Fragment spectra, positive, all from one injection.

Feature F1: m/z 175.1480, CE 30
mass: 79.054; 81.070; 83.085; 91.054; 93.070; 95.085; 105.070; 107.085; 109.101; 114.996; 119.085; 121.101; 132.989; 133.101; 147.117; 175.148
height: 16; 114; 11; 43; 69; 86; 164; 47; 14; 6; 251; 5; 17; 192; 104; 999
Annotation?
Peaks explained: 133.101 C10H13+, 119.085 C9H11+, 105.070 C8H9+. Composition C13H19+; not identified further. Confidence 1.00. It comes off at 696 s.

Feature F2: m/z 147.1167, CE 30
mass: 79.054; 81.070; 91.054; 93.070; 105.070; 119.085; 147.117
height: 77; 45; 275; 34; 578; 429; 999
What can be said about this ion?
Fragment formulas: 119.085 C9H11+, 105.070 C8H9+, 93.070 C7H9+, 91.054 C7H7+, 81.070 C6H9+, 79.054 C6H7+. Composition C11H15+; not identified further. Confidence 1.00. It comes off at 695 s.

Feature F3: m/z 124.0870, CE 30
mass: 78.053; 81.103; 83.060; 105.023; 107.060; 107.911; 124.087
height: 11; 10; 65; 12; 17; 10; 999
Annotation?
Fragments: 107.060 C6H7N2+, 83.060 C4H7N2+. Composition C6H10N3+; not identified further. Confidence 1.00. It comes off at 779 s.

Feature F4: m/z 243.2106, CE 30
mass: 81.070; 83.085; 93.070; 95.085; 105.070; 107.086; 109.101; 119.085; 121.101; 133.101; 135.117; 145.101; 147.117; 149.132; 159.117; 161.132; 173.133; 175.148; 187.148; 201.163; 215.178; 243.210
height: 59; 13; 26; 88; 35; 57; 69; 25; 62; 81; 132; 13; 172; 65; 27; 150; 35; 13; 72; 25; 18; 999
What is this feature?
Fragment formulas: 161.132 C12H17+, 147.117 C11H15+, 135.117 C10H15+. Composition C18H27+; not identified further. Confidence 1.00. It comes off at 698 s.

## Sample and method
Species: Homo sapiens
MS platform: Thermo Q Exactive HF hybrid Orbitrap
Method: reversed phase C18, positive mode
Treatment: fatty acid supplementation
Genotype: HADHA mutant
Mass range: lowmz
Material: iPSC-derived cardiomyocytes
Time: 6 days
Dataset: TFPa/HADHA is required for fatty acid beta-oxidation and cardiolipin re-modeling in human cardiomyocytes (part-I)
